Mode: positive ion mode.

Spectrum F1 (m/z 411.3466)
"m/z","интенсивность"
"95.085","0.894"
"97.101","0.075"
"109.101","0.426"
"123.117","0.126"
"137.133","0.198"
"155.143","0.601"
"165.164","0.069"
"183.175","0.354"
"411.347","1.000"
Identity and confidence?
Composition C25H47O4+; not identified further. RT = 1336 s.
Peaks:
  95.085 C7H11+
  97.101 C7H13+
  109.101 C8H13+
  123.117 C9H15+
  137.133 C10H17+
  155.143 C10H19O+
  165.164 C12H21+
  183.175 C12H23O+
  411.347 C25H47O4+ precursor

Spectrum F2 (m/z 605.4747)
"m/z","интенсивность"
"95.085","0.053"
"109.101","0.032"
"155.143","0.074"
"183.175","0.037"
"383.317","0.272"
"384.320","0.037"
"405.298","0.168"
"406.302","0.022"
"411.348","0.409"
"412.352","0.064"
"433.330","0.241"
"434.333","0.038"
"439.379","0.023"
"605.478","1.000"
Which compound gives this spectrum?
Tentative composition C35H66NaO6+. RT = 1337 s.
Peaks:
  95.085 C7H11+
  109.101 C8H13+
  155.143 C10H19O+
  183.175 C12H23O+
  383.317 C23H43O4+
  405.298 C23H42NaO4+
  411.348 C25H47O4+ loss of C10H19NaO2
  433.330 C25H46NaO4+ loss of C10H20O2
  439.379 C27H51O4+ loss of C8H15NaO2
  605.478 C35H66NaO6+ precursor

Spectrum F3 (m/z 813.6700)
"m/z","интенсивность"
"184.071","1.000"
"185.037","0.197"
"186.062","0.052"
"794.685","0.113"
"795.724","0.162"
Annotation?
Unknown. RT = 1339 s

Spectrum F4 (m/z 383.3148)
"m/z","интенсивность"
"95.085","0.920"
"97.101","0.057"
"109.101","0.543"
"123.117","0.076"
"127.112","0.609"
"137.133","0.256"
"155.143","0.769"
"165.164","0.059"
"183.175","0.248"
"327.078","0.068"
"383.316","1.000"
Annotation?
Composition C23H43O4+; not identified further. Co-elutes with F2, which gives this ion as a fragment: possibly formed in the source. RT = 1339 s.
Peaks:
  95.085 C7H11+
  97.101 C7H13+
  109.101 C8H13+
  123.117 C9H15+
  127.112 C8H15O+
  137.133 C10H17+
  155.143 C10H19O+
  165.164 C12H21+
  183.175 C12H23O+
  383.316 C23H43O4+ precursor

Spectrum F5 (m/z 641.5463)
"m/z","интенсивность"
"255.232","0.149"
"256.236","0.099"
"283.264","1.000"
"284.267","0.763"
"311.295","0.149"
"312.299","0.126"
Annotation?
Composition C37H73N2O6+; not identified further. This ion alone may not settle the call. RT = 1341 s.
Peaks:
  255.232 C16H31O2+
  283.264 C18H35O2+
  311.295 C20H39O2+

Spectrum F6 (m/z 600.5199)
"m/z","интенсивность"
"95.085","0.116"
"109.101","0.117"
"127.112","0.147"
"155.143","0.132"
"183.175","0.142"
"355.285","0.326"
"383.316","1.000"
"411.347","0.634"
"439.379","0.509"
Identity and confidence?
Lipid: TG 32:0 (C35H66O6, [M+NH4]+). RT = 1342 s.
Peaks:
  95.085 C7H11+
  109.101 C8H13+
  127.112 C8H15O+
  155.143 C10H19O+
  183.175 C12H23O+
  355.285 C21H39O4+
  383.316 C23H43O4+
  411.347 C25H47O4+ loss of C10H23NO2
  439.379 C27H51O4+ loss of C8H19NO2

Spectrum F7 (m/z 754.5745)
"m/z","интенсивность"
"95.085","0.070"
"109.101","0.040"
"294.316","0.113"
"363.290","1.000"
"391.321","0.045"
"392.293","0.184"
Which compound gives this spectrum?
Composition C43H81NO7P+; not identified further. RT = 1347 s.
Peaks:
  95.085 C7H11+
  109.101 C8H13+
  294.316 C20H40N+
  363.290 C23H39O3+
  391.321 C25H43O3+

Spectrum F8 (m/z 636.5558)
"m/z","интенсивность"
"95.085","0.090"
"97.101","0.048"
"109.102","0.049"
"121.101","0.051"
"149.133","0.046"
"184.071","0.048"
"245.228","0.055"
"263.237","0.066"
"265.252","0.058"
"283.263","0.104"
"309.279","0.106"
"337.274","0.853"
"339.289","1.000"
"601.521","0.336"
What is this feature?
Level 3: DG 18:1_18:2 | C39H70O5 | [M+NH4]+. RT = 1350 s.
Peaks:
  95.085 C7H11+
  97.101 C7H13+
  109.102 C8H13+
  121.101 C9H13+
  149.133 C11H17+
  263.237 C18H31O+
  265.252 C18H33O+
  283.263 C18H35O2+
  309.279 C20H37O2+
  337.274 C21H37O3+
  339.289 C21H39O3+
  601.521 C39H69O4+ loss of H2O + NH3

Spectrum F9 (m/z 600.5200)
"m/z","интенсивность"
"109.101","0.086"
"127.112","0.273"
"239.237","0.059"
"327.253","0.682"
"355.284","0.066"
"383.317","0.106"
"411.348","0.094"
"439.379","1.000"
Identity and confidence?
Level 3: TG 32:0 | C35H66O6 | [M+NH4]+. RT = 1354 s.
Peaks:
  109.101 C8H13+
  127.112 C8H15O+
  239.237 C16H31O+
  327.253 C19H35O4+
  355.284 C21H39O4+
  383.317 C23H43O4+
  411.348 C25H47O4+ loss of C10H23NO2
  439.379 C27H51O4+ loss of C8H19NO2

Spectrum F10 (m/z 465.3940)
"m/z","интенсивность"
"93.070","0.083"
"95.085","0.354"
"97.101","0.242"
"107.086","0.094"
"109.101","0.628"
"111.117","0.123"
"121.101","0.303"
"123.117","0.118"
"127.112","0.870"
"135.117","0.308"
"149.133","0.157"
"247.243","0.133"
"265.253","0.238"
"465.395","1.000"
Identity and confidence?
Composition C29H53O4+; not identified further. Class: Glycerolipids. RT = 1356 s.
Peaks:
  93.070 C7H9+
  95.085 C7H11+
  97.101 C7H13+
  107.086 C8H11+
  109.101 C8H13+
  111.117 C8H15+
  121.101 C9H13+
  123.117 C9H15+
  127.112 C8H15O+
  135.117 C10H15+
  149.133 C11H17+
  247.243 C18H31+
  265.253 C18H33O+
  465.395 C29H53O4+ precursor

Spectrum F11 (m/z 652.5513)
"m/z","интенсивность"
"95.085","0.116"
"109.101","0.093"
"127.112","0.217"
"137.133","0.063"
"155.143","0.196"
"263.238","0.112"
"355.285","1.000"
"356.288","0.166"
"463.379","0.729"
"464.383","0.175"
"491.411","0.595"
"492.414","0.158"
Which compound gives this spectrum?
Lipid: TG 36:2 (C39H70O6, [M+NH4]+). RT = 1362 s.
Peaks:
  95.085 C7H11+
  109.101 C8H13+
  127.112 C8H15O+
  137.133 C10H17+
  155.143 C10H19O+
  263.238 C18H31O+
  355.285 C21H39O4+
  463.379 C29H51O4+ loss of C10H23NO2
  491.411 C31H55O4+ loss of C8H19NO2

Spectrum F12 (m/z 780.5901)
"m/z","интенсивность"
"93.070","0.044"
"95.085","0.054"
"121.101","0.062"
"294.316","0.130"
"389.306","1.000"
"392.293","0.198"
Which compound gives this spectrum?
Composition C45H83NO7P+; not identified further. RT = 1367 s.
Peaks:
  93.070 C7H9+
  95.085 C7H11+
  121.101 C9H13+
  294.316 C20H40N+
  389.306 C25H41O3+
  392.293 C20H43NO4P+

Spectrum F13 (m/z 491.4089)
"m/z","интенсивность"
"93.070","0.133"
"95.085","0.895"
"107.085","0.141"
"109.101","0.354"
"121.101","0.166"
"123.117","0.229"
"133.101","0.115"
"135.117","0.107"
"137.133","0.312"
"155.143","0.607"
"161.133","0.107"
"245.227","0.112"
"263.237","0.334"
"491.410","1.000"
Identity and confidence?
Composition C31H55O4+; not identified further. Class: Glycerolipids. RT = 1368 s.
Peaks:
  93.070 C7H9+
  95.085 C7H11+
  107.085 C8H11+
  109.101 C8H13+
  121.101 C9H13+
  123.117 C9H15+
  133.101 C10H13+
  135.117 C10H15+
  137.133 C10H17+
  155.143 C10H19O+
  161.133 C12H17+
  245.227 C18H29+
  263.237 C18H31O+
  491.410 C31H55O4+ precursor

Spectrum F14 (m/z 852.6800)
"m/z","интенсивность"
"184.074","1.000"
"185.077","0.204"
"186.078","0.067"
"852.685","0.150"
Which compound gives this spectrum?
Level 3: PC O-42:4 | C50H94NO7P | [M+H]+. RT = 1378 s.
Peaks:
  184.074 C5H15NO4P+
  852.685 C50H95NO7P+ precursor

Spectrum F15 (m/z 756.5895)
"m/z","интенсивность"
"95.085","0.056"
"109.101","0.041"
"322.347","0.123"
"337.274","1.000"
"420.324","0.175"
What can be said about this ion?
Composition C43H83NO7P+; not identified further. RT = 1398 s.
Peaks:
  95.085 C7H11+
  109.101 C8H13+
  322.347 C22H44N+
  337.274 C21H37O3+
  420.324 C22H47NO4P+

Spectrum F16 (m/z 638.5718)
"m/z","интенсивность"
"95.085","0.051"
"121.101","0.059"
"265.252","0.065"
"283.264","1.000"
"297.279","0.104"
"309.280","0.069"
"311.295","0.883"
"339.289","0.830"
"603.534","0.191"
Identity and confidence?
[M+NH4]+ of DG 18:1_18:1, C39H72O5 (rule-based lipid annotation). RT = 1403 s.
Peaks:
  95.085 C7H11+
  121.101 C9H13+
  265.252 C18H33O+
  283.264 C18H35O2+
  297.279 C19H37O2+
  309.280 C20H37O2+
  311.295 C20H39O2+
  339.289 C21H39O3+
  603.534 C39H71O4+ loss of H2O + NH3

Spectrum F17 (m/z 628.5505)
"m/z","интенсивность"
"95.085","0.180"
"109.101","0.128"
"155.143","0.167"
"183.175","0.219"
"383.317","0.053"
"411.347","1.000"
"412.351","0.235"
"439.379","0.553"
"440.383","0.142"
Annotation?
[M+NH4]+ of TG 34:0, C37H70O6 (rule-based lipid annotation). RT = 1404 s.
Peaks:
  95.085 C7H11+
  109.101 C8H13+
  155.143 C10H19O+
  183.175 C12H23O+
  383.317 C23H43O4+
  411.347 C25H47O4+
  439.379 C27H51O4+ loss of C10H23NO2

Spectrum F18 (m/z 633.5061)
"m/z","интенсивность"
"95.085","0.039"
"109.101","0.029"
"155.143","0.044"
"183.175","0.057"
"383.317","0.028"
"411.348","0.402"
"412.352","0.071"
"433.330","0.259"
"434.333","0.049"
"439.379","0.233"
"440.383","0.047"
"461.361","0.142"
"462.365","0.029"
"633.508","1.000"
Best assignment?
Likely formula C37H70O6 ([M+Na]+, ion C37H70NaO6+). RT = 1405 s.
Peaks:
  95.085 C7H11+
  109.101 C8H13+
  155.143 C10H19O+
  183.175 C12H23O+
  383.317 C23H43O4+
  411.348 C25H47O4+
  433.330 C25H46NaO4+
  439.379 C27H51O4+ loss of C10H19NaO2
  461.361 C27H50NaO4+ loss of C10H20O2
  633.508 C37H70NaO6+ precursor

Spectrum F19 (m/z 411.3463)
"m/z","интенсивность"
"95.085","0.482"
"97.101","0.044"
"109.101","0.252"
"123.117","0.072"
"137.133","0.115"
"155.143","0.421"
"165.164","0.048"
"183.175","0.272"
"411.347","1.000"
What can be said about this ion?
Composition C25H47O4+; not identified further. RT = 1406 s.
Peaks:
  95.085 C7H11+
  97.101 C7H13+
  109.101 C8H13+
  123.117 C9H15+
  137.133 C10H17+
  155.143 C10H19O+
  165.164 C12H21+
  183.175 C12H23O+
  411.347 C25H47O4+ precursor

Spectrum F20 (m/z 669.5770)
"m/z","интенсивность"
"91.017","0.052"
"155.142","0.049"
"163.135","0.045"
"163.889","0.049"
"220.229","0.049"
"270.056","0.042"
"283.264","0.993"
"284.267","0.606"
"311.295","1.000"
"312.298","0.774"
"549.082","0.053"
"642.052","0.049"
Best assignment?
Composition C39H77N2O6+; not identified further. This ion alone may not settle the call. RT = 1408 s.
Peaks:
  283.264 C18H35O2+
  311.295 C20H39O2+

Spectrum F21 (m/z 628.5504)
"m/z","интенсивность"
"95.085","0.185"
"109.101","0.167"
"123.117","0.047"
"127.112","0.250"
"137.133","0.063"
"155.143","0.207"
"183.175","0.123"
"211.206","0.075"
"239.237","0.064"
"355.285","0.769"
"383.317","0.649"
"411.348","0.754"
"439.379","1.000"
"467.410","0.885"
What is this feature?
Lipid: TG 34:0 (C37H70O6, [M+NH4]+). RT = 1413 s.
Peaks:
  95.085 C7H11+
  109.101 C8H13+
  123.117 C9H15+
  127.112 C8H15O+
  137.133 C10H17+
  155.143 C10H19O+
  183.175 C12H23O+
  211.206 C14H27O+
  239.237 C16H31O+
  355.285 C21H39O4+
  383.317 C23H43O4+
  411.348 C25H47O4+
  439.379 C27H51O4+ loss of C10H23NO2
  467.410 C29H55O4+ loss of C8H19NO2

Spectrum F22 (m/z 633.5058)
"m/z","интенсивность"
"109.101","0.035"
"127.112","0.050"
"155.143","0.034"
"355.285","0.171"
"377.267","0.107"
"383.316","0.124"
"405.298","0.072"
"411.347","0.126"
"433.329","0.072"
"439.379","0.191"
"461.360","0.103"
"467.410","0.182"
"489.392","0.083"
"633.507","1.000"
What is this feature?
Tentative composition C37H70NaO6+. RT = 1414 s.
Peaks:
  109.101 C8H13+
  127.112 C8H15O+
  155.143 C10H19O+
  355.285 C21H39O4+
  377.267 C21H38NaO4+
  383.316 C23H43O4+
  405.298 C23H42NaO4+
  411.347 C25H47O4+
  433.329 C25H46NaO4+
  439.379 C27H51O4+ loss of C10H19NaO2
  461.360 C27H50NaO4+ loss of C10H20O2
  489.392 C29H54NaO4+ loss of C8H16O2
  633.507 C37H70NaO6+ precursor

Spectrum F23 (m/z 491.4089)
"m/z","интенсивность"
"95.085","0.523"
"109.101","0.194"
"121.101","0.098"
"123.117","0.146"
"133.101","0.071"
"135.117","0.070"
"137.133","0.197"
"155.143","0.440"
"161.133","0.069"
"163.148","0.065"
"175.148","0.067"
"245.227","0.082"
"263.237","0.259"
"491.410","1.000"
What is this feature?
Composition C31H55O4+; not identified further. RT = 1423 s.
Peaks:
  95.085 C7H11+
  109.101 C8H13+
  121.101 C9H13+
  123.117 C9H15+
  133.101 C10H13+
  135.117 C10H15+
  137.133 C10H17+
  155.143 C10H19O+
  161.133 C12H17+
  163.148 C12H19+
  175.148 C13H19+
  245.227 C18H29+
  263.237 C18H31O+
  491.410 C31H55O4+ precursor

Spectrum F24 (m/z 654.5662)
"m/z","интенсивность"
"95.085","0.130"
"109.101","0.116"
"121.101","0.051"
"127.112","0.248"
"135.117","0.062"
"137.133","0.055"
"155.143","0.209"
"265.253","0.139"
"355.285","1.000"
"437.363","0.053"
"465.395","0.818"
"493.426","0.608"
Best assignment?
Lipid: TG 36:1 (C39H72O6, [M+NH4]+). RT = 1425 s.
Peaks:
  95.085 C7H11+
  109.101 C8H13+
  121.101 C9H13+
  127.112 C8H15O+
  135.117 C10H15+
  137.133 C10H17+
  155.143 C10H19O+
  265.253 C18H33O+
  355.285 C21H39O4+
  437.363 C27H49O4+
  465.395 C29H53O4+ loss of C10H23NO2
  493.426 C31H57O4+ loss of C8H19NO2

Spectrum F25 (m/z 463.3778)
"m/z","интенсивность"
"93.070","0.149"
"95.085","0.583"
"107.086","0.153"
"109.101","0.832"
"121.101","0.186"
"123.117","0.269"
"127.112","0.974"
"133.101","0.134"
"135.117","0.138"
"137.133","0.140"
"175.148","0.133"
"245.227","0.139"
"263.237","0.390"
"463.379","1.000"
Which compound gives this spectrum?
Tentative composition C29H51O4+. RT = 1428 s.
Peaks:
  93.070 C7H9+
  95.085 C7H11+
  107.086 C8H11+
  109.101 C8H13+
  121.101 C9H13+
  123.117 C9H15+
  127.112 C8H15O+
  133.101 C10H13+
  135.117 C10H15+
  137.133 C10H17+
  175.148 C13H19+
  245.227 C18H29+
  263.237 C18H31O+
  463.379 C29H51O4+ precursor

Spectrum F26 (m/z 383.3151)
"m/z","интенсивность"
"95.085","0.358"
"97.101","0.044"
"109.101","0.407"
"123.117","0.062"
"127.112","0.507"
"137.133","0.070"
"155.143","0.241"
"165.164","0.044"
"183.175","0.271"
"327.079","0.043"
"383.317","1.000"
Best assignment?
Composition C23H43O4+; not identified further. RT = 1429 s.
Peaks:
  95.085 C7H11+
  97.101 C7H13+
  109.101 C8H13+
  123.117 C9H15+
  127.112 C8H15O+
  137.133 C10H17+
  155.143 C10H19O+
  165.164 C12H21+
  183.175 C12H23O+
  383.317 C23H43O4+ precursor

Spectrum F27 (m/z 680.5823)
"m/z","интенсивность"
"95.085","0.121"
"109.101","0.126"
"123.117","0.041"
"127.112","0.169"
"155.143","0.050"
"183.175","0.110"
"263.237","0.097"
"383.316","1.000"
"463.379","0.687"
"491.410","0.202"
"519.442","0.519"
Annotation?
[M+NH4]+ of TG 38:2, C41H74O6 (rule-based lipid annotation). RT = 1432 s.
Peaks:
  95.085 C7H11+
  109.101 C8H13+
  123.117 C9H15+
  127.112 C8H15O+
  155.143 C10H19O+
  183.175 C12H23O+
  263.237 C18H31O+
  383.316 C23H43O4+
  463.379 C29H51O4+
  491.410 C31H55O4+ loss of C10H23NO2
  519.442 C33H59O4+ loss of C8H19NO2

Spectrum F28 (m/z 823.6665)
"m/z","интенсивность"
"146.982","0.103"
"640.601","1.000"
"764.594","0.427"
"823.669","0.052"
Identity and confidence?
Likely formula C46H93N2O6P ([M+Na]+, ion C46H93N2NaO6P+). RT = 1436 s.
Peaks:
  146.982 C2H5NaO4P+
  764.594 C43H84NNaO6P+ loss of C3H9N
  823.669 C46H93N2NaO6P+ precursor

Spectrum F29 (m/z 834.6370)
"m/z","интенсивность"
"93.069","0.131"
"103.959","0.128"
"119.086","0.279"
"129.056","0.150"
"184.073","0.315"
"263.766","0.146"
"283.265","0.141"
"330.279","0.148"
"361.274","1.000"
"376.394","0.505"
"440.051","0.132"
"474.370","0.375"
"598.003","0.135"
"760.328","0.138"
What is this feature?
Composition C49H89NO7P+; not identified further. Class: Glycerophospholipids. RT = 1439 s.
Peaks:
  93.069 C7H9+
  119.086 C9H11+
  129.056 C6H9O3+
  184.073 C5H15NO4P+
  283.265 C18H35O2+
  330.279 C22H36NO+
  361.274 C23H37O3+
  376.394 C26H50N+
  474.370 C26H53NO4P+

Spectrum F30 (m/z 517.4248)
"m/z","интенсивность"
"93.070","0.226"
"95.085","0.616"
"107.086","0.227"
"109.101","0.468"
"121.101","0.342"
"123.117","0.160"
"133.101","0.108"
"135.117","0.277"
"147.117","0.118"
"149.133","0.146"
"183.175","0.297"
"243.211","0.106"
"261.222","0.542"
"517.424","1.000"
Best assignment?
Composition C33H57O4+; not identified further. RT = 1441 s.
Peaks:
  93.070 C7H9+
  95.085 C7H11+
  107.086 C8H11+
  109.101 C8H13+
  121.101 C9H13+
  123.117 C9H15+
  133.101 C10H13+
  135.117 C10H15+
  147.117 C11H15+
  149.133 C11H17+
  183.175 C12H23O+
  243.211 C18H27+
  261.222 C18H29O+
  517.424 C33H57O4+ precursor

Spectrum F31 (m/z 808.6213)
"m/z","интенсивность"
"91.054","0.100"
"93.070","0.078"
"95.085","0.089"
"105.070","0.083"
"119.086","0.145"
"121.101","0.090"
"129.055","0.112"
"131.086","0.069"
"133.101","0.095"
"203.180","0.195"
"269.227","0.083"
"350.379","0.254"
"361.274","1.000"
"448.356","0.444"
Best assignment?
Composition C47H87NO7P+; not identified further. RT = 1444 s.
Peaks:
  91.054 C7H7+
  93.070 C7H9+
  95.085 C7H11+
  105.070 C8H9+
  119.086 C9H11+
  121.101 C9H13+
  129.055 C6H9O3+
  131.086 C10H11+
  133.101 C10H13+
  203.180 C15H23+
  269.227 C20H29+
  350.379 C24H48N+
  361.274 C23H37O3+
  448.356 C24H51NO4P+

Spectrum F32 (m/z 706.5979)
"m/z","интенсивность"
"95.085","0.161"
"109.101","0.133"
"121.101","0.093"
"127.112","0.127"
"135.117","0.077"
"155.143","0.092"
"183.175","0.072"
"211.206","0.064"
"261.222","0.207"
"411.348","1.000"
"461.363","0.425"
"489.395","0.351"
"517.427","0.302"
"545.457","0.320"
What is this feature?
triacylglycerol; TG 40:3; C43H76O6; [M+NH4]+. RT = 1446 s.
Peaks:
  95.085 C7H11+
  109.101 C8H13+
  121.101 C9H13+
  127.112 C8H15O+
  135.117 C10H15+
  155.143 C10H19O+
  183.175 C12H23O+
  211.206 C14H27O+
  261.222 C18H29O+
  411.348 C25H47O4+
  461.363 C29H49O4+
  489.395 C31H53O4+
  517.427 C33H57O4+ loss of C10H23NO2
  545.457 C35H61O4+ loss of C8H19NO2

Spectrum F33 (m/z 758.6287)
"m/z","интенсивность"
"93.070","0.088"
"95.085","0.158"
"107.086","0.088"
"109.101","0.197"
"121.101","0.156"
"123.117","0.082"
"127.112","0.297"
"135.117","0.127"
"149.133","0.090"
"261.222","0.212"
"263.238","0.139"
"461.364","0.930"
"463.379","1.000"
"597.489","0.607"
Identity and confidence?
[M+NH4]+ of TG 44:5, C47H80O6 (rule-based lipid annotation). RT = 1456 s.
Peaks:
  93.070 C7H9+
  95.085 C7H11+
  107.086 C8H11+
  109.101 C8H13+
  121.101 C9H13+
  123.117 C9H15+
  127.112 C8H15O+
  135.117 C10H15+
  149.133 C11H17+
  261.222 C18H29O+
  263.238 C18H31O+
  461.364 C29H49O4+
  463.379 C29H51O4+
  597.489 C39H65O4+ loss of C8H19NO2

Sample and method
Organism or sample type: Homo sapiens
Acquired on: LTQ Velos ETD
Material: blood plasma
Clinical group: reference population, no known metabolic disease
Method: LC-MS/MS lipidomics positive mode
Data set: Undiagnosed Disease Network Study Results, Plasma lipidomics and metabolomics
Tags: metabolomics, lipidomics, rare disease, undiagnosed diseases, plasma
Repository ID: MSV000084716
